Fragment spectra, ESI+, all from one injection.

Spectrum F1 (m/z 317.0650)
102.091 17
147.091 75
151.039 13 C8H7O3+
185.059 21 C12H9O2+
213.054 27 C13H9O3+
228.041 18
230.057 64
231.065 344 C13H11O4+ (C3H2O3 lost)
232.068 23
240.041 27
243.065 36 C14H11O4+ (C2H2O3 lost)
245.080 16 C14H13O4+ (C2O3 lost)
255.065 64 C15H11O4+ (CH2O3 lost)
257.080 14
258.052 41
259.059 26 C14H11O5+ (C2H2O2 lost)
271.060 41 C15H11O5+ (CH2O2 lost)
272.083 20
273.075 999 C15H13O5+ (CO2 lost)
274.078 90
285.075 61
287.055 22
299.055 190 C16H11O6+ (H2O lost)
299.089 14
300.057 17
302.042 34
303.085 30
317.065 715 C16H13O7+ precursor
What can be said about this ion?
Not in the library, but it fragments like Psoromic acid (COc1cc(C(=O)O)c2c(c1C)OC(=O)c1c(C)cc(O)c(C=O)c1O2) offset by -42.0106 = -C2H2O. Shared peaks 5, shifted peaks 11. That gives C16H12O7 ([M+H]+). The scaffold is a hypothesis. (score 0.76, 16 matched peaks). Observed at 4.7 min.

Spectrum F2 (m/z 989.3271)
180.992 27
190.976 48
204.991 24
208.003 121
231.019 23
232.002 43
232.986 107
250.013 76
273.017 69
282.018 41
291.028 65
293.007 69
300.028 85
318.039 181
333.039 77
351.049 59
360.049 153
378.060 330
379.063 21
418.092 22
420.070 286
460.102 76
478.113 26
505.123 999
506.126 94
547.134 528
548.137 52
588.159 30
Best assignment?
Not annotated. Observed at 4.6 min.

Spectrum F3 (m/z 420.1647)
82.065 27
84.081 86 C5H10N+
100.076 30
101.060 19
109.028 17
112.076 147 C6H10NO+
118.086 37
177.054 17
213.091 47 C14H13O2+
229.086 119 C14H13O3+
239.069 12
241.086 43 C15H13O3+
244.072 17
257.080 76 C15H13O4+
259.096 420 C15H15O4+
260.099 43
267.064 12
273.075 314 C15H13O5+
274.079 29
284.092 15
285.075 999 C16H13O5+
286.079 106
287.091 12
303.086 588 C16H15O6+
304.089 62
366.131 12
402.154 88 C21H24NO7+ (H2O lost)
403.158 12
Identity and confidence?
Ion C21H26NO8+, likely [M+H]+ of C21H25NO8; structure open. Likely class: Benzene and substituted derivatives. Observed at 4.4 min.
Candidates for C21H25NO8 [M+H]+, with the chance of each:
- COc1cc(O)c(Oc2cc(C)cc(O)c2C(=O)NC(C(=O)O)C(C)C)c(CO)c1 (in silico) (0.16)
- none of these (0.84)

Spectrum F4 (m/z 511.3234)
58.065 38
81.070 21 C6H9+
84.081 27
151.039 20 C8H7O3+
180.137 27
185.042 317 C6H10NaO5+
202.108 27
224.128 25
283.060 17
285.074 18
287.159 30
301.070 47
323.051 19
338.138 33
349.271 401 C20H38NaO3+
350.274 54
364.081 25
367.281 24 C20H40NaO4+
398.226 41
431.313 47 C25H44NaO4+ (CH4O4 lost)
449.324 153 C25H46NaO5+ (CH2O3 lost)
450.327 24
465.173 18
475.302 28
483.319 54
493.314 126 C26H46NaO7+ (H2O lost)
494.318 18
511.323 999 C26H48NaO8+ precursor
Which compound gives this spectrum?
Ion C26H48NaO8+, likely [M+Na]+ of C26H48O8; structure open. Observed at 4.7 min.

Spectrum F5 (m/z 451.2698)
69.070 306 C5H9+
81.070 942 C6H9+
85.065 496 C5H9O+
93.070 999 C7H9+
95.085 799 C7H11+
105.070 635 C8H9+
107.085 808 C8H11+
109.065 296 C7H9O+
109.101 545 C8H13+
111.080 504 C7H11O+
119.085 589 C9H11+
121.101 707
123.080 319 C8H11O+
123.117 373 C9H15+
133.101 611 C10H13+
135.080 423 C9H11O+
135.117 659 C10H15+
139.111 287 C9H15O+
145.101 313 C11H13+
147.117 387 C11H15+
151.112 277 C10H15O+
159.117 429 C12H15+
161.132 540 C12H17+
163.074 300
171.116 332 C13H15+
173.132 339 C13H17+
415.248 858 C25H35O5+ (2 H2O lost)
433.255 554
What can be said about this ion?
Ion C25H39O7+, likely [M+H]+ of C25H38O7; structure open. Observed at 4.5 min.

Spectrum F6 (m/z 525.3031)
81.070 17
95.086 10
107.085 10
185.042 352 C6H10NaO5+
186.046 11
273.075 19
285.075 33
301.070 17
303.085 17
327.227 9
345.239 207 C20H34NaO3+
346.242 20
354.097 11
363.250 881 C20H36NaO4+
364.253 88
381.261 12
427.282 14
445.291 44 C25H42NaO5+ (CH4O4 lost)
463.302 89 C25H44NaO6+ (CH2O3 lost)
464.308 11
489.284 13
507.292 85 C26H44NaO8+ (H2O lost)
508.295 12
525.303 999 C26H46NaO9+ precursor
Which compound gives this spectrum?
Ion C26H46NaO9+, likely [M+Na]+ of C26H46O9; structure open. Observed at 4.7 min.

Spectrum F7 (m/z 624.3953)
58.065 476 C3H8N+
84.081 197 C5H10N+
86.060 260 C4H8NO+
86.096 347 C5H12N+
114.055 999 C5H8NO2+
157.097 273 C7H13N2O2+
175.108 87 C7H15N2O3+
180.138 287 C11H18NO+
196.133 194 C11H18NO2+
197.165 122 C11H21N2O+
199.144 256 C10H19N2O2+
202.107 455 C9H16NO4+
214.144 90
224.128 393 C12H18NO3+
242.138 63
287.160 544 C13H23N2O5+
313.175 132 C15H25N2O5+
370.233 187 C18H32N3O5+
398.226 529
399.229 62
426.259 68 C21H36N3O6+
465.306 75 C24H41N4O5+
483.317 603 C24H43N4O6+
484.320 96
511.311 665 C25H43N4O7+
512.314 115
596.401 81
624.395 959 C31H54N5O8+ precursor
What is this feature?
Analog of Destruxin C (CCC(C)C1NC(=O)C2CCCN2C(=O)C(CC(C)CO)OC(=O)CCNC(=O)C(C)N(C)C(=O)C(C(C)C)N(C)C1=O); mass difference +14.0157, +CH2. (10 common, 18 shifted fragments) Likely C31H53N5O8, observed as [M+H]+. Suggests one more CH2 (methylated form or homolog). The scaffold is a hypothesis. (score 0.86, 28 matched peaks). Observed at 4.7 min.

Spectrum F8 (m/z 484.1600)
95.085 24
99.080 20
136.075 31
148.075 39
151.073 36
162.055 35
194.081 21
213.090 36
229.086 140 C14H13O3+
241.085 35
257.080 83 C15H13O4+
259.096 214 C15H15O4+
273.075 831 C15H13O5+
274.079 70
285.075 371 C16H13O5+
286.078 36
301.070 20
303.086 999 C16H15O6+
304.089 93
313.081 19
403.280 24
420.143 35
421.292 160
422.295 57
465.282 54
466.150 80 C25H24NO8+ (H2O lost)
466.287 20
484.161 19 C25H26NO9+ precursor
What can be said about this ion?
Composition C25H26NO9+; not identified further. Observed at 4.5 min.

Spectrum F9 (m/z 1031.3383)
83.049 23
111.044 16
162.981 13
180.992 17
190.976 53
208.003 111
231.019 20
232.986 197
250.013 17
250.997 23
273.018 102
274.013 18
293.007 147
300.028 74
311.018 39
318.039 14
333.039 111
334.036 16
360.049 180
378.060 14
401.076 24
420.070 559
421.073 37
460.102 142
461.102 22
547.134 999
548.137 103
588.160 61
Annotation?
Not annotated. Observed at 4.7 min.

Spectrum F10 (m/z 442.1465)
59.049 78 C3H7O+
71.049 18 C4H7O+
81.070 17 C6H9+
84.081 55 C5H10N+
85.065 12 C5H9O+
93.070 13 C7H9+
95.086 20 C7H11+
107.085 13 C8H11+
111.080 11 C7H11O+
117.091 35 C6H13O2+
139.039 12 C7H7O3+
140.068 39 C5H11NNaO2+
175.133 12 C9H19O3+
283.059 13 C16H11O5+
285.075 41 C16H13O5+
286.079 11
289.093 12
294.050 21 C15H11NaO5+•
295.057 47 C15H12NaO5+
301.070 14 C16H13O6+
303.087 14 C16H15O6+
307.057 11 C16H12NaO5+
325.068 115 C16H14NaO6+
326.070 14
424.136 168 C21H23NNaO7+ (H2O lost)
425.085 23
425.140 21
442.147 999 C21H25NNaO8+ precursor
Identity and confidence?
Ion C21H25NNaO8+, likely [M+Na]+ of C21H25NO8; structure open. Observed at 4.5 min.

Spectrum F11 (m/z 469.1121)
255.065 24
257.080 12
259.060 37
271.059 11
283.059 287 C16H11O5+
284.063 28
297.075 22
301.070 237 C16H13O6+
302.073 28
323.053 41 C18H11O6+
325.070 88 C18H13O6+
351.049 40 C19H11O7+
364.081 11
393.060 21
409.090 11
451.101 999 C24H19O9+ (H2O lost)
452.105 144
469.112 52 C24H21O10+ precursor
Annotation?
Composition C24H21O10+; not identified further. Observed at 4.7 min.

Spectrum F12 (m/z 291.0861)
67.054 22
81.033 44 C5H5O+
81.070 93 C6H9+
93.070 17
95.085 149 C7H11+
99.080 16
107.085 18
109.101 17
123.044 45 C7H7O2+
123.080 101 C8H11O+
149.132 17
151.039 15
163.148 16
167.034 52 C8H7O4+
169.049 35
177.054 24
189.054 16
193.049 59 C10H9O4+ (C5H6O2 lost)
195.029 28
205.049 31
213.054 26
230.057 24
241.049 52 C14H9O4+ (CH6O2 lost)
258.052 41
259.059 26
273.075 999 C15H13O5+ (H2O lost)
274.079 87
291.085 66 C15H15O6+ precursor
Which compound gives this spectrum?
Ion C15H15O6+, likely [M+H]+ of C15H14O6; structure open. Observed at 4.7 min.

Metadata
Sample origin: Alternaria
Acquired on: Q Exactive
Preparation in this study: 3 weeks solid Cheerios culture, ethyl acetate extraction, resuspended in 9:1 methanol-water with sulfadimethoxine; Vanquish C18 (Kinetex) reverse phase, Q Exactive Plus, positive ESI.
Material: fungal culture extract
Extract: ethyl acetate
Method: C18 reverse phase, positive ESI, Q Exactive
Time: 3 weeks
Study: Chemical and Genetic Fungal Diversity
Tags: LCMS, ALTERNARIA
Repository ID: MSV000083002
